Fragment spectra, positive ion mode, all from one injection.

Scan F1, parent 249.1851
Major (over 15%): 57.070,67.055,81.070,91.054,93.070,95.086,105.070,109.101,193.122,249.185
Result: Fragment formulas: 193.122 C12H17O2+, 67.055 C5H7+. Ion formula C16H25O2+; adduct and structure open. (p = 1.00). Observed at 7.1 min.

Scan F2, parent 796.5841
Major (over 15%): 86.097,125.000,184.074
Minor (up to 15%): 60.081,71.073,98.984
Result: Peaks explained: 184.074 C5H15NO4P+, 125.000 C2H6O4P+, 86.097 C5H12N+. Ion formula C45H83NO8P+; adduct and structure open. Class: Glycerophospholipids. (p = 0.94). Observed at 5.6 min.

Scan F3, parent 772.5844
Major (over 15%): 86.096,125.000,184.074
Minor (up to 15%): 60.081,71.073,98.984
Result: Assigned ions: 184.074 C5H15NO4P+, 86.096 C5H12N+. Ion formula C43H83NO8P+; adduct and structure open. Class: Glycerophospholipids. (p = 0.99). Observed at 5.7 min.

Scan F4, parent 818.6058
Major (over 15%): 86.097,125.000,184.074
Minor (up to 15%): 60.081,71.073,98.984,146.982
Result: Ion C48H85NO7P+, likely [M+H]+ of C48H84NO7P; structure open. Class: Glycerophospholipids. (p = 0.91). Observed at 5.6 min.

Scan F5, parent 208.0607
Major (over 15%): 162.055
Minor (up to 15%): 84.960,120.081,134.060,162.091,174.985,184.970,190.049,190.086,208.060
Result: Peaks explained: 190.049 C10H8NO3+, 162.055 C9H8NO2+. Ion C10H10NO4+, likely [M+H]+ of C10H9NO4; structure open. (p = 0.97). Observed at 6.6 min.
Structure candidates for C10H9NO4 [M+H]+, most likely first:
- 2-(6-hydroxy-2-oxo-1,3-dihydroindol-3-yl)acetic acid, O=C(O)CC1C(=O)Nc2cc(O)ccc21, p=15%
- 2-(5-hydroxy-2-oxo-1,3-dihydroindol-3-yl)acetic acid, O=C(O)CC1C(=O)Nc2ccc(O)cc21 (in silico), p=7%
- 2-(7-hydroxy-2-oxo-1,3-dihydroindol-3-yl)acetic acid, O=C(O)CC1C(=O)Nc2c(O)cccc21, p=4%
- none of these, p=74%

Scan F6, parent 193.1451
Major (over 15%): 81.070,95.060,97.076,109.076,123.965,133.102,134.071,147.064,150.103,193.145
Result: Ion formula C10H17N4+; adduct and structure open. This ion alone may not settle the call. (p = 0.96). Observed at 5.5 min.

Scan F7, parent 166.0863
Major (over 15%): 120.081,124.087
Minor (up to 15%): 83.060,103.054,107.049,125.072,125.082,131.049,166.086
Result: Assigned ions: 120.081 C8H10N+, 103.054 C8H7+. Best structure, with high confidence: Phenylalanine, NC(Cc1ccccc1)C(=O)O (C9H11NO2, [M+H]+). Class: Carboxylic acids and derivatives. (p = 0.90). Observed at 5.6 min.
Structure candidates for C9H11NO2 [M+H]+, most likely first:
- Phenylalanine, NC(Cc1ccccc1)C(=O)O, p=90%
- none of these, p=10%

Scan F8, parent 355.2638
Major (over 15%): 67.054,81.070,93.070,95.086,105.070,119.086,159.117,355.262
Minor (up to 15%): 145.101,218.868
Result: Fragment formulas: 95.086 C7H11+, 81.070 C6H9+. Ion formula C24H35O2+; adduct and structure open. Class: Steroids and steroid derivatives. (p = 1.00). Observed at 6.5 min.

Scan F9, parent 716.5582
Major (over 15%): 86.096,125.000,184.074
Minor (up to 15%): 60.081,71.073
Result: Lipid: PC O-32:2 (C40H78NO7P, [M+H]+). Sum composition; the individual chains are not resolved. Observed at 5.6 min.

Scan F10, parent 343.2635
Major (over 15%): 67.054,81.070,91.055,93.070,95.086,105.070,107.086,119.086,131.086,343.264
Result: Main product ions: 119.086 C9H11+, 107.086 C8H11+, 95.086 C7H11+, 93.070 C7H9+, 91.055 C7H7+, 81.070 C6H9+. Ion formula C23H35O2+; adduct and structure open. Class: Fatty Acyls. (p = 1.00). Observed at 7.2 min.

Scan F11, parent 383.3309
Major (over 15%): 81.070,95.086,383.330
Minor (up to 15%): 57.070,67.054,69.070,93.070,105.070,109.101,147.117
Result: Main product ions: 105.070 C8H9+, 95.086 C7H11+, 81.070 C6H9+. Ion formula C27H43O+; adduct and structure open. Class: Steroids and steroid derivatives. (p = 1.00). Observed at 6.6 min.

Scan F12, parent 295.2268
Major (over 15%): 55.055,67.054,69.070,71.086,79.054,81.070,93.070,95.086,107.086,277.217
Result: Peaks explained: 277.217 C18H29O2+, 81.070 C6H9+, 69.070 C5H9+, 67.054 C5H7+. Ion formula C18H31O3+; adduct and structure open. (p = 1.00). Observed at 5.7 min.

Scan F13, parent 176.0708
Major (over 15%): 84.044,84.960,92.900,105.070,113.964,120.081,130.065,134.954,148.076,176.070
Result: Assigned ions: 130.065 C9H8N+, 105.070 C8H9+. Ion formula C10H10NO2+; adduct and structure open. (p = 1.00). Observed at 6.1 min.
Structure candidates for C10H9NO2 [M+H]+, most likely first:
- Indole-3-acetic acid, O=C(O)Cc1c[nH]c2ccccc12, p=7%
- 2-Methylquinoline-3,4-diol, Cc1nc2ccccc2c(O)c1O, p=4%
- none of these, p=89%

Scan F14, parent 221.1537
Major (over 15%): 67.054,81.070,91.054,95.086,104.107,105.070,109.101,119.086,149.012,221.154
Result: Peaks explained: 95.086 C7H11+, 81.070 C6H9+. Ion formula C14H21O2+; adduct and structure open. (p = 1.00). Observed at 7.1 min.

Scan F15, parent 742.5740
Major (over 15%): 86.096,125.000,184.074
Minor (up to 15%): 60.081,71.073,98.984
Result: Assigned ions: 184.074 C5H15NO4P+, 86.096 C5H12N+. Lipid: PC O-34:3 (C42H80NO7P, [M+H]+). Sum composition; the individual chains are not resolved. Observed at 5.7 min.

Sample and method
Species: Mus musculus
Instrument: Q Exactive
Treatment: Trypanosoma cruzi infection
Setting: 5 cm from anus
Health: Chagas disease
Method: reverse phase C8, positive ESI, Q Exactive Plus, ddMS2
Material: large intestine tissue
Time: 12 days post infection
Project: Mice GIMap Large-Intestine Positive
Repository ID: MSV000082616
